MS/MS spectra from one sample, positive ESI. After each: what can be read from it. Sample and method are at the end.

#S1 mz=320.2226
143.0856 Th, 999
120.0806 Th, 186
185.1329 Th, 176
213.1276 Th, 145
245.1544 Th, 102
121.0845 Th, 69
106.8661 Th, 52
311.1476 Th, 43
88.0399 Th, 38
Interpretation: The ion is C19H30NO3+. tR 589 s.
Annotated peaks: m/z 245.1544 C16H21O2+ loss of C3H9NO | m/z 185.1329 C14H17+ | m/z 143.0856 C11H11+ | m/z 120.0806 C8H10N+

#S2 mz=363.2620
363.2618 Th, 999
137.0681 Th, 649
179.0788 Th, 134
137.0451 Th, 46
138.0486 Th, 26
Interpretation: The ion is C19H36N2NaO3+. Another ion of the same compound would help confirm this. tR 577 s.
Annotated peaks: m/z 363.2618 C19H36N2NaO3+ (precursor) | m/z 179.0788 C7H12N2NaO2+ | m/z 137.0681 C5H10N2NaO+

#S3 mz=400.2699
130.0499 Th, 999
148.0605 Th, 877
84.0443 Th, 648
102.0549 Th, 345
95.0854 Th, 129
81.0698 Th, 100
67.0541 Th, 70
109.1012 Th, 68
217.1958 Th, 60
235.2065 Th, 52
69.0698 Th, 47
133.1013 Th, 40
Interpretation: C21H38NO6+; most likely C21H37NO6 as [M+H]+. No structure assigned. tR 580 s.
Annotated peaks: m/z 235.2065 C16H27O+ | m/z 217.1958 C16H25+ | m/z 148.0605 C5H10NO4+ | m/z 133.1013 C10H13+ | m/z 130.0499 C5H8NO3+ | m/z 109.1012 C8H13+ | m/z 102.0549 C4H8NO2+ | m/z 95.0854 C7H11+ | m/z 84.0443 C4H6NO+ | m/z 81.0698 C6H9+ | m/z 69.0698 C5H9+ | m/z 67.0541 C5H7+

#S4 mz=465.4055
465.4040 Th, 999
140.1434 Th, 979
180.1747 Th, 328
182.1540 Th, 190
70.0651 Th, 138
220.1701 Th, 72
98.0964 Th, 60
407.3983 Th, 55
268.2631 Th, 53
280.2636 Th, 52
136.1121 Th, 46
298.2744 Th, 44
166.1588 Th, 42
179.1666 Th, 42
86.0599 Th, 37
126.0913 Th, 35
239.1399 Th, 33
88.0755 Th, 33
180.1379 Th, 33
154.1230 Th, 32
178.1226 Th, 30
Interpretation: The ion is C28H53N2O3+. tR 574 s.
Annotated peaks: m/z 465.4040 C28H53N2O3+ (precursor) | m/z 407.3983 C26H51N2O+ loss of C2H2O2 | m/z 298.2744 C18H36NO2+ | m/z 280.2636 C18H34NO+ | m/z 268.2631 C17H34NO+ | m/z 220.1701 C14H22NO+ | m/z 182.1540 C11H20NO+ | m/z 180.1747 C12H22N+ | m/z 166.1588 C11H20N+ | m/z 140.1434 C9H18N+ | m/z 136.1121 C9H14N+ | m/z 98.0964 C6H12N+ | m/z 70.0651 C4H8N+

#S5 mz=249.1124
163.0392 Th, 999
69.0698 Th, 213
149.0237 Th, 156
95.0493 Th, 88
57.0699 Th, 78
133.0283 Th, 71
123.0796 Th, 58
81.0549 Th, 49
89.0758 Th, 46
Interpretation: The ion is C14H17O4+. tR 580 s.
Annotated peaks: m/z 163.0392 C9H7O3+ loss of C5H10O | m/z 149.0237 C8H5O3+ | m/z 133.0283 C8H5O2+ | m/z 123.0796 C8H11O+ | m/z 95.0493 C6H7O+ | m/z 69.0698 C5H9+ | m/z 57.0699 C4H9+

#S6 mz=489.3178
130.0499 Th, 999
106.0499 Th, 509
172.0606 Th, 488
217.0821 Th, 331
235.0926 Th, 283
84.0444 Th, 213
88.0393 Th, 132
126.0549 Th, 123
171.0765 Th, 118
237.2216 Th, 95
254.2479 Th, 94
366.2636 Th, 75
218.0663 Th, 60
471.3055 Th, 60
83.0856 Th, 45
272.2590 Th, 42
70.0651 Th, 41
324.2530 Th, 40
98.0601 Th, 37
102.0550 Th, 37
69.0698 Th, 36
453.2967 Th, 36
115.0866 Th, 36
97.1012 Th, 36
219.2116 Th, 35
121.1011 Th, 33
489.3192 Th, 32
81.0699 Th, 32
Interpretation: C24H45N2O8+; most likely C24H44N2O8 as [M+H]+. No structure assigned. tR 587 s.
Annotated peaks: m/z 489.3192 C24H45N2O8+ (precursor) | m/z 471.3055 C24H43N2O7+ loss of H2O | m/z 366.2636 C21H36NO4+ | m/z 324.2530 C19H34NO3+ | m/z 272.2590 C16H34NO2+ | m/z 254.2479 C16H32NO+ | m/z 237.2216 C16H29O+ | m/z 235.0926 C8H15N2O6+ | m/z 218.0663 C8H12NO6+ | m/z 217.0821 C8H13N2O5+ | m/z 172.0606 C7H10NO4+ | m/z 171.0765 C7H11N2O3+ | m/z 130.0499 C5H8NO3+ | m/z 126.0549 C6H8NO2+ | m/z 106.0499 C3H8NO3+ | m/z 88.0393 C3H6NO2+ | m/z 84.0444 C4H6NO+ | m/z 83.0856 C6H11+ | m/z 70.0651 C4H8N+

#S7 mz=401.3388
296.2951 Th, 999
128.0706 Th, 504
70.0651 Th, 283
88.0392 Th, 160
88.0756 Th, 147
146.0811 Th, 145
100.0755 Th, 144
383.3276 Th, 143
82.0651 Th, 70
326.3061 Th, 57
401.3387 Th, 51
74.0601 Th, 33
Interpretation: C22H45N2O4+; most likely C22H44N2O4 as [M+H]+. No structure assigned. Likely class: Carboxylic acids and derivatives. tR 588 s.
Annotated peaks: m/z 401.3387 C22H45N2O4+ (precursor) | m/z 383.3276 C22H43N2O3+ loss of H2O | m/z 326.3061 C20H40NO2+ loss of C2H5NO2 | m/z 296.2951 C19H38NO+ | m/z 146.0811 C6H12NO3+ | m/z 128.0706 C6H10NO2+ | m/z 100.0755 C5H10NO+ | m/z 88.0756 C4H10NO+ | m/z 88.0392 C3H6NO2+ | m/z 82.0651 C5H8N+ | m/z 70.0651 C4H8N+

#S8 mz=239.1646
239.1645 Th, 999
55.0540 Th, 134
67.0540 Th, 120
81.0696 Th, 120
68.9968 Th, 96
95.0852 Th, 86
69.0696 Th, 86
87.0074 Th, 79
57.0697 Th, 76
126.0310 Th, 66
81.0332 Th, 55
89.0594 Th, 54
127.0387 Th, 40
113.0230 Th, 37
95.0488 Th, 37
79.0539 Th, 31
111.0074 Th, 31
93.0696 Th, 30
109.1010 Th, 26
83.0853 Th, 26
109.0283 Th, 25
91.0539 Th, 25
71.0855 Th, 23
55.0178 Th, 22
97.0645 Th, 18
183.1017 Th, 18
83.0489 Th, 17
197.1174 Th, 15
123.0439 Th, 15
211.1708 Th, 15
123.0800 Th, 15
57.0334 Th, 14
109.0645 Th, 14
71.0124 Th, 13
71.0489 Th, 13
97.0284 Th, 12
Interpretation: The ion is C14H23O3+. tR 589 s.
Annotated peaks: m/z 239.1645 C14H23O3+ (precursor) | m/z 197.1174 C11H17O3+ loss of C3H6 | m/z 183.1017 C10H15O3+ loss of C4H8 | m/z 127.0387 C6H7O3+ | m/z 126.0310 C6H6O3+• | m/z 123.0800 C8H11O+ | m/z 123.0439 C7H7O2+ | m/z 113.0230 C5H5O3+ | m/z 111.0074 C5H3O3+ | m/z 109.1010 C8H13+ | m/z 109.0645 C7H9O+ | m/z 109.0283 C6H5O2+ | m/z 97.0645 C6H9O+ | m/z 97.0284 C5H5O2+ | m/z 95.0852 C7H11+ | m/z 95.0488 C6H7O+ | m/z 93.0696 C7H9+ | m/z 91.0539 C7H7+ | m/z 87.0074 C3H3O3+ | m/z 83.0853 C6H11+ | m/z 83.0489 C5H7O+ | m/z 81.0696 C6H9+ | m/z 81.0332 C5H5O+ | m/z 79.0539 C6H7+ | m/z 71.0855 C5H11+ | m/z 71.0489 C4H7O+ | m/z 71.0124 C3H3O2+ | m/z 69.0696 C5H9+ | m/z 68.9968 C3HO2+ | m/z 67.0540 C5H7+ | m/z 57.0697 C4H9+ | m/z 57.0334 C3H5O+ | m/z 55.0540 C4H7+ | m/z 55.0178 C3H3O+

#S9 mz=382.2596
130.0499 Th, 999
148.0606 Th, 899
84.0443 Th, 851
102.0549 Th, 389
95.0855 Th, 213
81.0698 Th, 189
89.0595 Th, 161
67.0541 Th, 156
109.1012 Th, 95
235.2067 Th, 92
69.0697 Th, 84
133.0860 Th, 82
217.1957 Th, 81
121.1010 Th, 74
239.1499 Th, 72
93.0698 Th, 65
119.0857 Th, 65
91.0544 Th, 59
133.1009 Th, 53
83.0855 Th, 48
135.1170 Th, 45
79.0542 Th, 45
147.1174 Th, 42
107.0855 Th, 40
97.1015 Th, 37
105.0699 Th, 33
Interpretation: C21H36NO5+; most likely C21H35NO5 as [M+H]+. No structure assigned. Likely class: Carboxylic acids and derivatives. tR 580 s.
Annotated peaks: m/z 235.2067 C16H27O+ | m/z 217.1957 C16H25+ | m/z 148.0606 C5H10NO4+ | m/z 147.1174 C11H15+ | m/z 135.1170 C10H15+ | m/z 133.1009 C10H13+ | m/z 130.0499 C5H8NO3+ | m/z 121.1010 C9H13+ | m/z 119.0857 C9H11+ | m/z 109.1012 C8H13+ | m/z 107.0855 C8H11+ | m/z 102.0549 C4H8NO2+ | m/z 95.0855 C7H11+ | m/z 93.0698 C7H9+ | m/z 91.0544 C7H7+ | m/z 84.0443 C4H6NO+ | m/z 83.0855 C6H11+ | m/z 81.0698 C6H9+ | m/z 79.0542 C6H7+ | m/z 69.0697 C5H9+ | m/z 67.0541 C5H7+

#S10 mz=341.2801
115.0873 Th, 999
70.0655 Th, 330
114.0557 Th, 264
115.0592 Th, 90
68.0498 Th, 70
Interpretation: The ion is C19H37N2O3+. tR 577 s.
Ranked candidates for C19H38N2O4 [M+H-H2O]+: 3-hydroxytetradecanoyl ornithine, CCCCCCCCCCCC(O)CC(=O)NC(CCCN)C(=O)O, p=0.30 | something else, p=0.70
Annotated peaks: m/z 115.0873 C5H11N2O+ | m/z 114.0557 C5H8NO2+ | m/z 70.0655 C4H8N+ | m/z 68.0498 C4H6N+

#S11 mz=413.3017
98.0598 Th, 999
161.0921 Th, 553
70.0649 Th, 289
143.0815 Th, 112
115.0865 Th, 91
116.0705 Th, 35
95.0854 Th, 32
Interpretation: C22H41N2O5+; most likely C22H40N2O5 as [M+H]+. No structure assigned. tR 572 s.
Annotated peaks: m/z 161.0921 C6H13N2O3+ | m/z 143.0815 C6H11N2O2+ | m/z 115.0865 C5H11N2O+ | m/z 98.0598 C5H8NO+ | m/z 70.0649 C4H8N+

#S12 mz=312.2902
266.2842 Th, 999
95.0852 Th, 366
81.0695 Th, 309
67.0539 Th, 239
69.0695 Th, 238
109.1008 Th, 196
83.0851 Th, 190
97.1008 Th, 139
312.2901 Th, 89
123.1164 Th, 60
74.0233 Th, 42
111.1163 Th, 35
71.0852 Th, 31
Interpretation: C19H38NO2+; most likely C19H37NO2 as [M+H]+. No structure assigned. tR 579 s.
Annotated peaks: m/z 312.2901 C19H38NO2+ (precursor) | m/z 266.2842 C18H36N+ loss of CH2O2 | m/z 123.1164 C9H15+ | m/z 109.1008 C8H13+ | m/z 97.1008 C7H13+ | m/z 95.0852 C7H11+ | m/z 83.0851 C6H11+ | m/z 81.0695 C6H9+ | m/z 74.0233 C2H4NO2+ | m/z 69.0695 C5H9+ | m/z 67.0539 C5H7+

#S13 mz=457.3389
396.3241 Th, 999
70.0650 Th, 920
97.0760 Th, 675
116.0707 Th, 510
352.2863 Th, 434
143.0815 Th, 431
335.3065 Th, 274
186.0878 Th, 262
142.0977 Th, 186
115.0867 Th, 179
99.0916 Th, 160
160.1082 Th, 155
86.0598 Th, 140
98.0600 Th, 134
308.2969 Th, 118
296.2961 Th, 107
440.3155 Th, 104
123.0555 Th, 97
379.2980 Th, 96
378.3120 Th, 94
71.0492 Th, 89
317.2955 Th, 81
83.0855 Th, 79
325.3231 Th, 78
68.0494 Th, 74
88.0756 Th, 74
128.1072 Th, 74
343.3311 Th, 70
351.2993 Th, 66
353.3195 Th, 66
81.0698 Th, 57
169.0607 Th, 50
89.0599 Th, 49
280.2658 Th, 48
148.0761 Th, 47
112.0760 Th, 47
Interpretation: Formula C23H44N4O5 ([M+H]+), rings plus double bonds: 4. No structure assigned. tR 575 s.
Annotated peaks: m/z 396.3241 C22H42N3O3+ loss of CH3NO2 | m/z 378.3120 C22H40N3O2+ loss of CH5NO3 | m/z 352.2863 C21H38NO3+ | m/z 351.2993 C21H39N2O2+ | m/z 343.3311 C20H43N2O2+ | m/z 335.3065 C21H39N2O+ | m/z 317.2955 C21H37N2+ | m/z 296.2961 C19H38NO+ | m/z 186.0878 C7H12N3O3+ | m/z 169.0607 C7H9N2O3+ | m/z 160.1082 C6H14N3O2+ | m/z 148.0761 C9H10NO+ | m/z 143.0815 C6H11N2O2+ | m/z 142.0977 C6H12N3O+ | m/z 128.1072 C7H14NO+ | m/z 123.0555 C6H7N2O+ | m/z 116.0707 C5H10NO2+ | m/z 115.0867 C5H11N2O+ | m/z 112.0760 C6H10NO+ | m/z 99.0916 C5H11N2+ | m/z 98.0600 C5H8NO+ | m/z 97.0760 C5H9N2+ | m/z 88.0756 C4H10NO+ | m/z 86.0598 C4H8NO+ | m/z 83.0855 C6H11+ | m/z 81.0698 C6H9+ | m/z 71.0492 C4H7O+ | m/z 70.0650 C4H8N+ | m/z 68.0494 C4H6N+

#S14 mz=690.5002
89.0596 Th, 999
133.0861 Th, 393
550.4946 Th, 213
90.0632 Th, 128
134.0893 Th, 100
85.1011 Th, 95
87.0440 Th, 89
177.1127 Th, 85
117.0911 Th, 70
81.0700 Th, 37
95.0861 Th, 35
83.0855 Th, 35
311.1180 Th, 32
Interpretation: C33H72NO13+; most likely C33H68O13 as [M+NH4]+. No structure assigned. Likely class: Organooxygen compounds. tR 586 s.
Ranked candidates for C33H68O13 [M+NH4]+: CCCCCCCCCOCCOCCOCCOCCOCCOCCOCCOCCOCCOCCOCCOCCO, p=0.49 | something else, p=0.51
Annotated peaks: m/z 177.1127 C8H17O4+ | m/z 133.0861 C6H13O3+ | m/z 117.0911 C6H13O2+ | m/z 89.0596 C4H9O2+ | m/z 87.0440 C4H7O2+ | m/z 85.1011 C6H13+

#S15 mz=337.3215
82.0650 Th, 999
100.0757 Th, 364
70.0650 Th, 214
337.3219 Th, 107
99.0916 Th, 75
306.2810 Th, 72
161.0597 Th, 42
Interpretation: The ion is C21H41N2O+. tR 572 s.
Annotated peaks: m/z 337.3219 C21H41N2O+ (precursor) | m/z 100.0757 C5H10NO+ | m/z 99.0916 C5H11N2+ | m/z 82.0650 C5H8N+ | m/z 70.0650 C4H8N+

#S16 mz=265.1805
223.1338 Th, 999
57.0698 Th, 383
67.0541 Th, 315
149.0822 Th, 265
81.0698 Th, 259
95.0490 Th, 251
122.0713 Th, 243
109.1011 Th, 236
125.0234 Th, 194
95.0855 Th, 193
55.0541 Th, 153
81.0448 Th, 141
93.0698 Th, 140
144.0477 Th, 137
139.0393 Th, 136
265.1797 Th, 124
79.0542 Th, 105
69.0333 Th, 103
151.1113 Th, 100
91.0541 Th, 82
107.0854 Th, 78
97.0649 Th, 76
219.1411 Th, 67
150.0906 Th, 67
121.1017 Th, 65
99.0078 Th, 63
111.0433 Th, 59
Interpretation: The ion is C16H25O3+. tR 590 s.
Annotated peaks: m/z 265.1797 C16H25O3+ (precursor) | m/z 223.1338 C13H19O3+ loss of C3H6 | m/z 151.1113 C10H15O+ | m/z 139.0393 C7H7O3+ | m/z 125.0234 C6H5O3+ | m/z 121.1017 C9H13+ | m/z 111.0433 C6H7O2+ | m/z 109.1011 C8H13+ | m/z 107.0854 C8H11+ | m/z 99.0078 C4H3O3+ | m/z 97.0649 C6H9O+ | m/z 95.0855 C7H11+ | m/z 95.0490 C6H7O+ | m/z 93.0698 C7H9+ | m/z 91.0541 C7H7+ | m/z 81.0698 C6H9+ | m/z 79.0542 C6H7+ | m/z 69.0333 C4H5O+ | m/z 67.0541 C5H7+ | m/z 57.0698 C4H9+ | m/z 55.0541 C4H7+

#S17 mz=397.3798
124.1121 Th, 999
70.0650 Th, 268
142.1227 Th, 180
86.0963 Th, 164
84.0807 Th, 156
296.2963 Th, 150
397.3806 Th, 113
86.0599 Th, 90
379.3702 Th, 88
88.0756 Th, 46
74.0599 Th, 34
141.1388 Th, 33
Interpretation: The ion is C24H49N2O2+. tR 586 s.
Annotated peaks: m/z 397.3806 C24H49N2O2+ (precursor) | m/z 379.3702 C24H47N2O+ loss of H2O | m/z 296.2963 C19H38NO+ | m/z 142.1227 C8H16NO+ | m/z 124.1121 C8H14N+ | m/z 88.0756 C4H10NO+ | m/z 86.0963 C5H12N+ | m/z 86.0599 C4H8NO+ | m/z 84.0807 C5H10N+ | m/z 70.0650 C4H8N+

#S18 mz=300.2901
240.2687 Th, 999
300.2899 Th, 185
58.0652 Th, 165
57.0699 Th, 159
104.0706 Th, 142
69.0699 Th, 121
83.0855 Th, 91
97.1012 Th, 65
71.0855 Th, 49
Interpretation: C18H38NO2+; most likely C18H37NO2 as [M+H]+. No structure assigned. tR 571 s.
Annotated peaks: m/z 300.2899 C18H38NO2+ (precursor) | m/z 240.2687 C16H34N+ loss of C2H4O2 | m/z 104.0706 C4H10NO2+ | m/z 97.1012 C7H13+ | m/z 83.0855 C6H11+ | m/z 71.0855 C5H11+ | m/z 69.0699 C5H9+ | m/z 58.0652 C3H8N+ | m/z 57.0699 C4H9+

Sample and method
Organism or sample type: Burkholderia
Mass spectrometer: Orbitrap ID-X
Sample metadata: method: Orbitrap ID-X LC-MS/MS; extract: butanol; medium: M20
Project: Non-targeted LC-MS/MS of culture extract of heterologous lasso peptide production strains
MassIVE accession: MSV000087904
